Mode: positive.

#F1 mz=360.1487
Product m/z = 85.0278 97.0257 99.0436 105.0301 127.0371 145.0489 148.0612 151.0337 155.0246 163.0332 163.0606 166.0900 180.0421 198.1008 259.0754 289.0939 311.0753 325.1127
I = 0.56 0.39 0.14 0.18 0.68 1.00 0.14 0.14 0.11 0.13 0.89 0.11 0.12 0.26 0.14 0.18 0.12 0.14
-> Composition C12H26NO11+; not identified further. Likely class: Organooxygen compounds. Confidence 1.00. Observed at 0.3 min.
Assigned peaks: 85.0278: C4H5O2+ | 99.0436: C5H7O2+ | 127.0371: C6H7O3+ | 145.0489: C6H9O4+ | 163.0606: C6H11O5+ | 289.0939: C12H17O8+ | 325.1127: C12H21O10+

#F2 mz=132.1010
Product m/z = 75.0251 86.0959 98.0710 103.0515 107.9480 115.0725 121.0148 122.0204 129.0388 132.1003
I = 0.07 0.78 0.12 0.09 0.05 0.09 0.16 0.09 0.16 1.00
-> Likely formula C6H13NO2 ([M+H]+, ion C6H14NO2+). Confidence 0.97. Observed at 0.5 min.
Ranked candidates for C6H13NO2 [M+H]+: Leucine, CC(C)CC(N)C(=O)O 0.19 | Isoleucine, CCC(C)C(N)C(=O)O 0.05 | none of these 0.76
Assigned peaks: 86.0959: C5H12N+ | 132.1003: C6H14NO2+ precursor

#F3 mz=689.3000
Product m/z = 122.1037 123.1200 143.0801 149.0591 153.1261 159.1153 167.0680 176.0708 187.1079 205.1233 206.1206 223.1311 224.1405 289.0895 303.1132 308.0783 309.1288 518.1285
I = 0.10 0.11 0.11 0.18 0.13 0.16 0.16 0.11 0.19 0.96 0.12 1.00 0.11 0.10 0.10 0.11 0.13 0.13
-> Composition C32H49O16+; not identified further. This ion alone may not settle the call. Confidence 0.92. Observed at 1.8 min.
Assigned peaks: 149.0591: C9H9O2+ | 153.1261: C10H17O+ | 159.1153: C12H15+ | 167.0680: C9H11O3+ | 205.1233: C13H17O2+ | 223.1311: C13H19O3+ | 289.0895: C12H17O8+ | 303.1132: C24H15+

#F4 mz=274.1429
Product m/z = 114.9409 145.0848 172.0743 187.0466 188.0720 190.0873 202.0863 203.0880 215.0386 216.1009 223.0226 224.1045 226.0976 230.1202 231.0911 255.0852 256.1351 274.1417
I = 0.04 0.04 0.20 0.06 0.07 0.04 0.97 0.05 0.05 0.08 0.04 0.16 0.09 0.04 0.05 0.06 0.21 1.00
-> Composition C16H20NO3+; not identified further. Confidence 0.98. Observed at 1.9 min.
Ranked candidates: Edulinine, COc1c(CC(O)C(C)(C)O)c(=O)n(C)c2ccccc12 as [M+H-H2O]+ 0.30 | COc1c(CC2OC2(C)C)c(=O)n(C)c2ccccc12 as [M+H]+ 0.13 | Orijanone, COc1c(CC(=O)C(C)C)c(=O)n(C)c2ccccc12 as [M+H]+ 0.12 | C=C(C)C(O)Cc1c(OC)c2ccccc2n(C)c1=O as [M+H]+ 0.06 | none of these 0.39
Assigned peaks: 145.0848: C7H13O3+ | 172.0743: C11H10NO+ | 188.0720: C11H10NO2+ | 190.0873: C11H12NO2+ | 202.0863: C12H12NO2+ | 216.1009: C13H14NO2+ | 224.1045: C15H14NO+ | 256.1351: C16H18NO2+ | 274.1417: C16H20NO3+ precursor

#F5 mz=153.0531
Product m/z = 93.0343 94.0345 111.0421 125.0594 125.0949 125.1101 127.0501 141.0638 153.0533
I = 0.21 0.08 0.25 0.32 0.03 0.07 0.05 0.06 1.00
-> [M+H]+ of C8H8O3: Vanillin, COc1cc(C=O)ccc1O. Likely class: Phenols. Confidence 0.92. Observed at 1.9 min.
Ranked candidates for C8H8O3 [M+H]+: Vanillin, COc1cc(C=O)ccc1O 0.92 | none of these 0.08
Assigned peaks: 93.0343: C6H5O+ | 111.0421: C6H7O2+ | 125.0594: C7H9O2+ | 153.0533: C8H9O3+ precursor

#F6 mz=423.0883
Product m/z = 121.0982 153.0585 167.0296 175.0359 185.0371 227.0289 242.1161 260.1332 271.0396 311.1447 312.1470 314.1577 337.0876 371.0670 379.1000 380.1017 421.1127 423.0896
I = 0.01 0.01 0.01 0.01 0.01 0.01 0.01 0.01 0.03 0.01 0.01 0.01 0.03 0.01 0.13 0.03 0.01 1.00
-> Likely formula C17H20O11 ([M+Na]+, ion C17H20NaO11+). Confidence 0.95. Observed at 2.5 min.
Assigned peaks: 167.0296: C6H8NaO4+ | 175.0359: C8H8NaO3+ | 227.0289: C11H8NaO4+ | 271.0396: C9H12NaO8+ | 337.0876: C14H18NaO8+ | 379.1000: C16H20NaO9+ | 423.0896: C17H20NaO11+ precursor

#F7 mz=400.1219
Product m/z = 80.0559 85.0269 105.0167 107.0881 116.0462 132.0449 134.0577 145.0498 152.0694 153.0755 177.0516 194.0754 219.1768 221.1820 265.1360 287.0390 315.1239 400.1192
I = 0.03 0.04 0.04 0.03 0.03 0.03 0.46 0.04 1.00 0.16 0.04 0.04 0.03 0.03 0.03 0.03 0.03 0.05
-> Likely formula C17H21NO10 ([M+H]+, ion C17H22NO10+). Confidence 0.92. Observed at 2.9 min.
Ranked candidates for C17H21NO10 [M+H]+: CNc1ccccc1C(=O)OC1OC(COC(=O)CC(=O)O)C(O)C(O)C1O (in silico) 0.14 | none of these 0.86
Assigned peaks: 145.0498: C6H9O4+ | 152.0694: C8H10NO2+ | 400.1192: C17H22NO10+ precursor

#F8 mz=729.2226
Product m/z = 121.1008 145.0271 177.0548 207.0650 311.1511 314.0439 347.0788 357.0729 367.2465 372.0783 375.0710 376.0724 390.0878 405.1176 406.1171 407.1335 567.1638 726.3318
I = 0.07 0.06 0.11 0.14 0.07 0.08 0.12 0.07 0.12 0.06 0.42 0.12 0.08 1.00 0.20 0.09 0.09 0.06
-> Likely formula C32H40O19 ([M+H]+, ion C32H41O19+). Confidence 0.92. Observed at 3.0 min.
Assigned peaks: 121.1008: C9H13+ | 145.0271: C9H5O2+ | 177.0548: C10H9O3+ | 207.0650: C11H11O4+ | 311.1511: C16H23O6+ | 347.0788: C10H19O13+ | 357.0729: C22H13O5+ | 367.2465: C21H35O5+ | 375.0710: C18H15O9+ | 405.1176: C20H21O9+ | 567.1638: C26H31O14+

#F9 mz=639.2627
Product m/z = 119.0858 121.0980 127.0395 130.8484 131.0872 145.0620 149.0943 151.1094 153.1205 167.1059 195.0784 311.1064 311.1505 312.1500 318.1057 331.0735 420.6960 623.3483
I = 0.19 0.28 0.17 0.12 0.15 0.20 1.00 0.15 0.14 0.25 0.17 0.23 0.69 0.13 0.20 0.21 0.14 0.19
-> Best formula C35H37F3N2O6 as [M+H]+; not identified further. Observed at 3.1 min.
Assigned peaks: 121.0980: C4H13N2O2+ | 131.0872: C7H12FO+ | 145.0620: C5H9N2O3+ | 149.0943: C10H13O+ | 151.1094: C10H15O+ | 153.1205: C6H15F2N2+

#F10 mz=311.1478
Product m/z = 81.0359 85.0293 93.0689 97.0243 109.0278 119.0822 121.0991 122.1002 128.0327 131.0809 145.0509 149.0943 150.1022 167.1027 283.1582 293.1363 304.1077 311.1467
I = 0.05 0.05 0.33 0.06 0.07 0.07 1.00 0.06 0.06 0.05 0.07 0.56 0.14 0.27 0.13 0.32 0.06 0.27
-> Composition C16H23O6+; not identified further. May be an in-source fragment. Confidence 1.00. Observed at 3.1 min.
Assigned peaks: 85.0293: C4H5O2+ | 93.0689: C7H9+ | 109.0278: C6H5O2+ | 121.0991: C9H13+ | 149.0943: C10H13O+ | 293.1363: C16H21O5+ | 311.1467: C16H23O6+ precursor

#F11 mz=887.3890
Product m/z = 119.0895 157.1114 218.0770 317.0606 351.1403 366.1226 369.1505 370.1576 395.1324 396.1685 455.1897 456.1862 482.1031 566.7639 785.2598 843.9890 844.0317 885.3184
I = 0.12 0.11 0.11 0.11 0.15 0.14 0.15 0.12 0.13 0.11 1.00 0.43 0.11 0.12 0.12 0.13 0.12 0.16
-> Likely formula C20H32O10 ([2M+Na]+, ion C40H64NaO20+). This ion alone may not settle the call. Confidence 0.91. Observed at 3.1 min.

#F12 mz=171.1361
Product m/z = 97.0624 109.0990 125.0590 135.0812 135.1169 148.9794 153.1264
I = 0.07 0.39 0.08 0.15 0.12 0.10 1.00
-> Likely formula C10H18O2 ([M+H]+, ion C10H19O2+). Confidence 0.92. Observed at 3.2 min.
Ranked candidates for C10H18O2 [M+H]+: delta-Decalactone, CCCCCC1CCCC(=O)O1 0.21 | Citronellic acid, CC(C)=CCCC(C)CC(=O)O 0.09 | none of these 0.70
Assigned peaks: 109.0990: C8H13+ | 135.1169: C10H15+ | 153.1264: C10H17O+

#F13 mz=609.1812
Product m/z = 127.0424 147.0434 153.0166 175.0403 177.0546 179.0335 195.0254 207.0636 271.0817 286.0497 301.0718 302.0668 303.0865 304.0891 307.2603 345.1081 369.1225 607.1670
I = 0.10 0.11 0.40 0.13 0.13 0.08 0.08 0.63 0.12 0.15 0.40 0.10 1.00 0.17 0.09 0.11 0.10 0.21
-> Composition C28H33O15+; not identified further. Confidence 0.97. Observed at 3.3 min.
Assigned peaks: 147.0434: C9H7O2+ | 153.0166: C7H5O4+ | 177.0546: C10H9O3+ | 179.0335: C9H7O4+ | 207.0636: C11H11O4+ | 271.0817: C12H15O7+ | 301.0718: C16H13O6+ | 303.0865: C16H15O6+

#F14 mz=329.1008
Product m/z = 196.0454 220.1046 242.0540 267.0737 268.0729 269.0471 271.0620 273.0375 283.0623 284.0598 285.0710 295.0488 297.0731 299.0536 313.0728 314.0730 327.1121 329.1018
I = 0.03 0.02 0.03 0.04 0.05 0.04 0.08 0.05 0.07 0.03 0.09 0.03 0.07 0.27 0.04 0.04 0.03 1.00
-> Likely formula C18H16O6 ([M+H]+, ion C18H17O6+). Confidence 0.97. Observed at 4.1 min.
Ranked candidates for C18H16O6 [M+H]+: 4'-Hydroxy-5,6,7-trimethoxyflavone, COc1cc2oc(-c3ccc(O)cc3)cc(=O)c2c(OC)c1OC 0.33 | 6-hydroxy-2-(2,3,4-trimethoxyphenyl)chromen-4-one, COc1ccc(-c2cc(=O)c3cc(O)ccc3o2)c(OC)c1OC 0.05 | 5-hydroxy-3,6-dimethoxy-2-(2-methoxyphenyl)chromen-4-one, COc1ccccc1-c1oc2ccc(OC)c(O)c2c(=O)c1OC 0.04 | 2-(2-hydroxyphenyl)-5,6,7-trimethoxychromen-4-one, COc1cc2oc(-c3ccccc3O)cc(=O)c2c(OC)c1OC 0.03 | none of these 0.55
Assigned peaks: 271.0620: C15H11O5+ | 273.0375: C14H9O6+ | 297.0731: C17H13O5+ | 299.0536: C16H11O6+ | 313.0728: C17H13O6+ | 329.1018: C18H17O6+ precursor

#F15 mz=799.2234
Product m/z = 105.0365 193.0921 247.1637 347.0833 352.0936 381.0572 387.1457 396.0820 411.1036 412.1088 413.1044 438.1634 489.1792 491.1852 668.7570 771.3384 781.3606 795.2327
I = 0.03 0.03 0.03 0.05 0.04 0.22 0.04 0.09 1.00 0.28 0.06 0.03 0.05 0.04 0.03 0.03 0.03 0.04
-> Composition C40H40NaO16+; not identified further. Confidence 0.98. Observed at 4.4 min.

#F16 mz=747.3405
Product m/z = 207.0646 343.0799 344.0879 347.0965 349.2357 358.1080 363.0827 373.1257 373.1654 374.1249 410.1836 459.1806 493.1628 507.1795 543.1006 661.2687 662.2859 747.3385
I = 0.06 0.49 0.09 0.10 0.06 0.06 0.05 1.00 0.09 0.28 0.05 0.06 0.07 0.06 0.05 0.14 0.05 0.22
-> No confident match or formula. Observed at 4.5 min.

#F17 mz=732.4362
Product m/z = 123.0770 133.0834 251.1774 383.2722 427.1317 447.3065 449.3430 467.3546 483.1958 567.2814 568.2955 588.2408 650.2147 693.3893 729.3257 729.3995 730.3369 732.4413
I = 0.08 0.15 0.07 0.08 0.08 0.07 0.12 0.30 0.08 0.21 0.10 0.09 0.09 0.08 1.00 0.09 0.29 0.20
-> Not annotated. Observed at 4.7 min.

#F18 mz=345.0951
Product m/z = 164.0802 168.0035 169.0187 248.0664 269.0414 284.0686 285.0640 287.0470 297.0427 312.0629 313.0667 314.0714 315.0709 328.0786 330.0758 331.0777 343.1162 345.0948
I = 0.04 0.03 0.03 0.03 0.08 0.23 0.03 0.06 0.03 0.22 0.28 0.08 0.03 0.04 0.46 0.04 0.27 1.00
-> Likely formula C18H16O7 ([M+H]+, ion C18H17O7+). Likely class: Flavonoids. Confidence 0.90. Observed at 5.0 min.
Assigned peaks: 269.0414: C15H9O5+ | 313.0667: C17H13O6+ | 345.0948: C18H17O7+ precursor

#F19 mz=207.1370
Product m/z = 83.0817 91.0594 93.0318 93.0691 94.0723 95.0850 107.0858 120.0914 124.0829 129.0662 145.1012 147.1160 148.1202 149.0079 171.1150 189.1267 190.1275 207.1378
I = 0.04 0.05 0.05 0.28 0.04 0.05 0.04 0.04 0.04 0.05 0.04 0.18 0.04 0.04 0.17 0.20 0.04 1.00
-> Composition C13H19O2+; not identified further. Confidence 0.98. Observed at 5.0 min.
Ranked candidates for C13H18O2 [M+H]+: 9-methyl-12-oxatetracyclo[7.2.1.15,8.01,5]tridecan-13-one, CC12CCC3(CCCC34CCC1C4=O)O2 0.12 | 8-hydroxy-2,5-dimethyltricyclo[6.3.0.01,5]undec-2-en-4-one, CC1=CC(=O)C2(C)CCC3(O)CCCC132 0.06 | spiro[adamantane-2,5'-oxolane]-2'-one, O=C1CCC2(O1)C1CC3CC(C1)CC2C3 0.06 | C=C1CC2CCCC3CCC(=O)OC32C1 0.04 | none of these 0.72
Assigned peaks: 93.0318: C6H5O+ | 93.0691: C7H9+ | 95.0850: C7H11+ | 107.0858: C8H11+ | 145.1012: C11H13+ | 147.1160: C11H15+ | 171.1150: C13H15+ | 189.1267: C13H17O+ | 207.1378: C13H19O2+ precursor

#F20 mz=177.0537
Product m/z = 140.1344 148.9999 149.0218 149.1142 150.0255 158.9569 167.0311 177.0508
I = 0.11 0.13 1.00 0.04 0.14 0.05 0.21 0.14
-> Composition C10H9O3+; not identified further. Confidence 1.00. Observed at 5.1 min.
Ranked candidates for C10H10O4 [M+H-H2O]+: Monoethyl phthalate, CCOC(=O)c1ccccc1C(=O)O 0.35 | none of these 0.65
Assigned peaks: 149.0218: C8H5O3+

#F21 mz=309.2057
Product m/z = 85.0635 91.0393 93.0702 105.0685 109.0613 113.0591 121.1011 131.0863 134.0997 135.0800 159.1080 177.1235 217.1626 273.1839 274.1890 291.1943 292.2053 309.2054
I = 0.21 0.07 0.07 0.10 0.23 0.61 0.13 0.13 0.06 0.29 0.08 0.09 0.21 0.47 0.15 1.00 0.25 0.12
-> Best ion formula, uncertain: C18H29O4+. Confidence 0.83. Observed at 5.4 min.
Assigned peaks: 85.0635: C5H9O+ | 91.0393: C3H7O3+ | 93.0702: C7H9+ | 105.0685: C8H9+ | 113.0591: C6H9O2+ | 121.1011: C9H13+ | 131.0863: C10H11+ | 135.0800: C9H11O+ | 273.1839: C18H25O2+ | 291.1943: C18H27O3+ | 309.2054: C18H29O4+ precursor

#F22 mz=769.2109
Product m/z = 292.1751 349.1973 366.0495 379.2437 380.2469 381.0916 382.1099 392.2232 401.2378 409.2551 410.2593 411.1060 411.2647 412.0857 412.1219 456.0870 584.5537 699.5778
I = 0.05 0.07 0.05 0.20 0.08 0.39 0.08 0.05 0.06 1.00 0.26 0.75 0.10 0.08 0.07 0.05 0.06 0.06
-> Not annotated. Observed at 5.6 min.

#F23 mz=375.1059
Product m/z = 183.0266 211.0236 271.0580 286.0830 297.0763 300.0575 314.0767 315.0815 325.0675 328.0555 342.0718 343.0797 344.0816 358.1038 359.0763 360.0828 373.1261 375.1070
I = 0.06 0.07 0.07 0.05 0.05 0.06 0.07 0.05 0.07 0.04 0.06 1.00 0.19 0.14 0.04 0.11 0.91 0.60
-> Likely formula C19H18O8 ([M+H]+, ion C19H19O8+). Likely class: Flavonoids. Confidence 0.96. Observed at 5.7 min.
Assigned peaks: 183.0266: C8H7O5+ | 211.0236: C9H7O6+ | 271.0580: C15H11O5+ | 297.0763: C17H13O5+ | 325.0675: C18H13O6+ | 343.0797: C18H15O7+ | 359.0763: C18H15O8+ | 375.1070: C19H19O8+ precursor

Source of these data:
Species: Citrus sinensis
MS platform: maXis 4G
Material: leaf
Extract: ethanol (100%)
Study: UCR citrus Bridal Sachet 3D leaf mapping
Tags: citrus, orange, HLB, greening, leaf
